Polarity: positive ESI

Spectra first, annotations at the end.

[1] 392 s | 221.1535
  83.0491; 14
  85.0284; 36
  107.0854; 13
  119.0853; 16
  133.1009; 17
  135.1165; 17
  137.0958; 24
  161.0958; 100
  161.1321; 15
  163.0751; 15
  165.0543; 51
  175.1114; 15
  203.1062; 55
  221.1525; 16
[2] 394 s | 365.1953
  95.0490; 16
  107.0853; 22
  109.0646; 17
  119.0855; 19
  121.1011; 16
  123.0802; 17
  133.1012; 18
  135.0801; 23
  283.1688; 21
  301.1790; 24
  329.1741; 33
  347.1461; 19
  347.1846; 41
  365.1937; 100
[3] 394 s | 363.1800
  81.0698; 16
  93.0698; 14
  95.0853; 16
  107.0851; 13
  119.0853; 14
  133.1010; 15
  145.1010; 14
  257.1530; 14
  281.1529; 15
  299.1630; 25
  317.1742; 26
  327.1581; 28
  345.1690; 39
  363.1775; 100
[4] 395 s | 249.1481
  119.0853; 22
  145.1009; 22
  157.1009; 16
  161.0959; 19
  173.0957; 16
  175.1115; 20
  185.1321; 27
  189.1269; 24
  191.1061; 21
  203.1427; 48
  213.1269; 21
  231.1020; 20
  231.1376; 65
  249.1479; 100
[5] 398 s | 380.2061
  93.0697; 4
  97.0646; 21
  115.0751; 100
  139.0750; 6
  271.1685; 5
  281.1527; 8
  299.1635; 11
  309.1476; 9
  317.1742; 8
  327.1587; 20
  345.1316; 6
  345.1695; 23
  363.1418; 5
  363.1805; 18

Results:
1 (221.1535): Composition C14H21O2+; not identified further. Estimated probability 0.99.
Peak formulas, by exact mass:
  83.0491 C5H7O+ (loss of C9H14O)
  85.0284 C4H5O2+ (loss of C10H16)
  107.0854 C8H11+ (loss of C6H10O2)
  119.0853 C9H11+ (loss of C5H10O2)
  135.1165 C10H15+ (loss of C4H6O2)
  137.0958 C9H13O+ (loss of C5H8O)
  161.0958 C11H13O+ (loss of C3H8O)
  161.1321 C12H17+ (loss of C2H4O2)
  163.0751 C10H11O2+ (loss of C4H10)
  175.1114 C12H15O+ (loss of C2H6O)
  221.1525 C14H21O2+ precursor
2 (365.1953): Composition C20H29O6+; not identified further. Estimated probability 1.00.
Peak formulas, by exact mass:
  95.0490 C6H7O+
  107.0853 C8H11+
  109.0646 C7H9O+
  119.0855 C9H11+
  283.1688 C19H23O2+ (loss of CH6O4)
  301.1790 C19H25O3+ (loss of CH2O2 + H2O)
  329.1741 C20H25O4+ (loss of 2 H2O)
  347.1846 C20H27O5+ (loss of H2O)
  365.1937 C20H29O6+ precursor
3 (363.1800): Composition C20H27O6+; not identified further. Estimated probability 1.00.
Peak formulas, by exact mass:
  81.0698 C6H9+
  93.0698 C7H9+
  95.0853 C7H11+
  107.0851 C8H11+
  119.0853 C9H11+
  257.1530 C17H21O2+ (loss of C3H6O4)
  281.1529 C19H21O2+ (loss of CH6O4)
  299.1630 C19H23O3+ (loss of CH2O2 + H2O)
  317.1742 C19H25O4+ (loss of CH2O2)
  327.1581 C20H23O4+ (loss of 2 H2O)
  345.1690 C20H25O5+ (loss of H2O)
  363.1775 C20H27O6+ precursor
4 (249.1481): Composition C15H21O3+; not identified further. Likely class: Prenol lipids.
Peak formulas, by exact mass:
  119.0853 C9H11+ (loss of C6H10O3)
  157.1009 C12H13+ (loss of C3H8O3)
  161.0959 C11H13O+ (loss of C4H8O2)
  173.0957 C12H13O+ (loss of C3H8O2)
  175.1115 C12H15O+ (loss of C3H6O2)
  185.1321 C14H17+ (loss of CH2O2 + H2O)
  189.1269 C13H17O+ (loss of C2H4O2)
  191.1061 C12H15O2+ (loss of C3H6O)
  203.1427 C14H19O+ (loss of CH2O2)
  213.1269 C15H17O+ (loss of 2 H2O)
  231.1376 C15H19O2+ (loss of H2O)
  249.1479 C15H21O3+ precursor
5 (380.2061): Likely formula C20H26O6 ([M+NH4]+, ion C20H30NO6+).
Peak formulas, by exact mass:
  97.0646 C6H9O+
  115.0751 C6H11O2+
  139.0750 C8H11O2+
  271.1685 C18H23O2+ (loss of C2H7NO4)
  281.1527 C19H21O2+ (loss of CH9NO4)
  299.1635 C19H23O3+ (loss of CH7NO3)
  309.1476 C20H21O3+ (loss of H9NO3)
  317.1742 C19H25O4+ (loss of CH5NO2)
  327.1587 C20H23O4+ (loss of 2 H2O + NH3)
  345.1695 C20H25O5+ (loss of H2O + NH3)
  363.1805 C20H27O6+ (loss of NH3)
Candidates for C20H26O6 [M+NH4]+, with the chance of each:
  Enmein, C=C1C(=O)C23CC1CCC2C12COC(O)C1C(C)(C)C(O)CC2OC3=O (19%)
  CC1CC2OC(=O)C3(C)C(=O)CCC(C)(C23)C1(O)CCC1C=COC1=O (4%)
  not listed (77%)
